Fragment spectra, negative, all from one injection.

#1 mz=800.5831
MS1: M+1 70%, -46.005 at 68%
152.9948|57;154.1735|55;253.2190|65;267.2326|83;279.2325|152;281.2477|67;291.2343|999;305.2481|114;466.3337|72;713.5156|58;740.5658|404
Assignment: Composition C44H83NO9P-; not identified further. Likely class: Glycerophospholipids. RT = 10.5 min Collision energy 25.
Annotated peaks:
  253.2190 C16H29O2-
  291.2343 C19H31O2-
  713.5156 C40H74O8P- (loss of C4H9NO)

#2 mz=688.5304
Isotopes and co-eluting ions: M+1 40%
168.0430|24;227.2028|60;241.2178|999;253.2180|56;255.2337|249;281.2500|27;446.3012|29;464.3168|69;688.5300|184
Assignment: Composition C38H75NO7P-; not identified further. RT = 10.4 min Collision energy 25.
Annotated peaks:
  227.2028 C14H27O2-
  241.2178 C15H29O2-
  253.2180 C16H29O2-
  255.2337 C16H31O2-
  464.3168 C23H47NO6P-
  688.5300 C38H75NO7P- (precursor)

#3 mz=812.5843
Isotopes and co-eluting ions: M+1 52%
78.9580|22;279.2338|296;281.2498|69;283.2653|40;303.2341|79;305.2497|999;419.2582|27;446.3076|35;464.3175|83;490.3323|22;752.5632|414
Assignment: Ion C45H83NO9P-, likely [M+HCOO]- of C44H82NO7P; structure open. RT = 10.4 min Collision energy 25.
Annotated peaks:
  279.2338 C18H31O2-
  281.2498 C18H33O2-
  283.2653 C18H35O2-
  303.2341 C20H31O2-
  305.2497 C20H33O2-
  464.3175 C23H47NO6P-
  752.5632 C43H79NO7P- (loss of C2H4O2)

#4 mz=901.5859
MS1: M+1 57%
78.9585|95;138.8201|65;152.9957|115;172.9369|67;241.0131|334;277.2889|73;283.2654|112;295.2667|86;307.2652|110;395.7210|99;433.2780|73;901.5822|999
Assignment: phosphatidylinositol; PI 19:1_20:2; C48H87O13P; [M-H]-. RT = 10.4 min Collision energy 25.
Annotated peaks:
  78.9585 O3P-
  152.9957 C3H6O5P-
  241.0131 C6H10O8P-
  283.2654 C18H35O2-
  307.2652 C20H35O2-
  901.5822 C48H86O13P- (precursor)

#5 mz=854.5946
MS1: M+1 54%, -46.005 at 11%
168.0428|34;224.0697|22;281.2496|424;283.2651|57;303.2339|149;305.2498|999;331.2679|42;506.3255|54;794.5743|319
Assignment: Fragments are those of a phosphatidylcholine. Mass fits PC 18:1_20:3, C46H84NO8P, as [M+HCOO]-. RT = 10.4 min Collision energy 25.
Annotated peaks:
  281.2496 C18H33O2-
  283.2651 C18H35O2-
  303.2339 C20H31O2-
  305.2498 C20H33O2-
  506.3255 C25H49NO7P-
  794.5743 C45H81NO8P- (loss of C2H4O2)

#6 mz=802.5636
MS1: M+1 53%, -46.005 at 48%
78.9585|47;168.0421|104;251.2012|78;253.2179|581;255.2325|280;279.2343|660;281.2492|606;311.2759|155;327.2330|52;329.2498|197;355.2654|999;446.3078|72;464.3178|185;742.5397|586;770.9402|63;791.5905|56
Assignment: PC 34:2, C42H80NO8P, [M+HCOO]-; phosphatidylcholine by its class-specific fragments. RT = 10.4 min Collision energy 25.
Annotated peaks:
  78.9585 O3P-
  253.2179 C16H29O2-
  279.2343 C18H31O2-
  281.2492 C18H33O2-
  311.2759 C23H35-
  329.2498 C22H33O2-
  355.2654 C24H35O2-
  742.5397 C41H77NO8P- (loss of C2H4O2)

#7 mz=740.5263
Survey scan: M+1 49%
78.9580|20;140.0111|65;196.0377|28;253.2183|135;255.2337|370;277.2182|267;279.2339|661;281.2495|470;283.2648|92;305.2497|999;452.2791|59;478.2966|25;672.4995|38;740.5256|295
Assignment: Fragments are those of a phosphatidylethanolamine. Mass fits PE 36:3, C41H76NO8P, as [M-H]-. RT = 10.4 min Collision energy 25.
Annotated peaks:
  253.2183 C16H29O2-
  255.2337 C16H31O2-
  277.2182 C18H29O2-
  279.2339 C18H31O2-
  281.2495 C18H33O2-
  283.2648 C18H35O2-
  305.2497 C20H33O2-
  452.2791 C21H43NO7P-
  740.5256 C41H75NO8P- (precursor)

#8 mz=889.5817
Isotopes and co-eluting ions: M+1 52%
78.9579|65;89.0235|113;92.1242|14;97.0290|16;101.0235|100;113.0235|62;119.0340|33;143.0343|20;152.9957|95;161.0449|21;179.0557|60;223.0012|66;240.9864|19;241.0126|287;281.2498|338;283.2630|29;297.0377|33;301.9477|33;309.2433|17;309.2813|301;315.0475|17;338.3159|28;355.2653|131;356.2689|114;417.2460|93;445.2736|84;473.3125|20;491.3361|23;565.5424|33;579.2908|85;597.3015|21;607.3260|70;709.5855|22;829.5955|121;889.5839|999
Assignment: Level 3: PI 18:1_20:1 | C47H87O13P | [M-H]-. RT = 10.4 min Collision energy 25.
Annotated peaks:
  97.0290 C5H5O2-
  152.9957 C3H6O5P-
  179.0557 C6H11O6-
  223.0012 C6H8O7P-
  241.0126 C6H10O8P-
  281.2498 C18H33O2-
  309.2813 C20H37O2-
  355.2653 C24H35O2-
  417.2460 C28H33O3-
  445.2736 C23H42O6P-
  473.3125 C25H45O8-
  607.3260 C29H52O11P-
  709.5855 C39H81O10-
  889.5839 C47H86O13P- (precursor)

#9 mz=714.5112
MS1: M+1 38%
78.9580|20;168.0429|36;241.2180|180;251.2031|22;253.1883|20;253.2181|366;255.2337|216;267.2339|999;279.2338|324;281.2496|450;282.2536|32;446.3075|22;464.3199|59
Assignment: phosphatidylethanolamine; PE 34:2; C39H74NO8P; [M-H]-. RT = 10.5 min Collision energy 25.
Annotated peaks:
  241.2180 C15H29O2-
  253.2181 C16H29O2-
  255.2337 C16H31O2-
  267.2339 C17H31O2-
  279.2338 C18H31O2-
  281.2496 C18H33O2-

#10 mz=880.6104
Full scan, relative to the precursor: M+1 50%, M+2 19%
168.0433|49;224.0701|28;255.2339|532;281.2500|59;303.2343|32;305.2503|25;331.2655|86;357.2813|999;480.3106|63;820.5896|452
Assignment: Head-group and chain ions give phosphatidylcholine: PC 16:0_24:5, C48H86NO8P, [M+HCOO]-. RT = 10.4 min Collision energy 25.
Annotated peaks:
  168.0433 C4H11NO4P-
  255.2339 C16H31O2-
  281.2500 C18H33O2-
  331.2655 C22H35O2-
  357.2813 C24H37O2-
  480.3106 C23H47NO7P-
  820.5896 C47H83NO8P- (loss of C2H4O2)

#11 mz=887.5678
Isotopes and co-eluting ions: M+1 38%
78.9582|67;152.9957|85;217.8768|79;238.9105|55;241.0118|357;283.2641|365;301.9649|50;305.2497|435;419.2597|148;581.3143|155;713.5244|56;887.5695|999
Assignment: phosphatidylinositol; PI 18:0_20:3; C47H85O13P; [M-H]-. RT = 10.4 min Collision energy 25.
Annotated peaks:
  152.9957 C3H6O5P-
  241.0118 C6H10O8P-
  305.2497 C20H33O2-
  419.2597 C28H35O3-
  713.5244 C40H73O10-
  887.5695 C47H84O13P- (precursor)

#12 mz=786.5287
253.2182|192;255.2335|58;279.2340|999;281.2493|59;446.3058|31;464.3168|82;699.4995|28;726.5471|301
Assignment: Ion C42H77NO10P-, likely [M-H]- of C42H78NO10P; structure open. Likely class: Glycerophospholipids. RT = 10.4 min Collision energy 25.
Annotated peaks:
  253.2182 C16H29O2-
  255.2335 C16H31O2-
  279.2340 C18H31O2-
  281.2493 C18H33O2-
  464.3168 C23H47NO6P-

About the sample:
Species: Homo sapiens
MS platform: ABI Sciex 6600 TripleTOF
Strain: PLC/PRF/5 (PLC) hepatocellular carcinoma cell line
Material: Cultured cells
Genotype: wild type
Sample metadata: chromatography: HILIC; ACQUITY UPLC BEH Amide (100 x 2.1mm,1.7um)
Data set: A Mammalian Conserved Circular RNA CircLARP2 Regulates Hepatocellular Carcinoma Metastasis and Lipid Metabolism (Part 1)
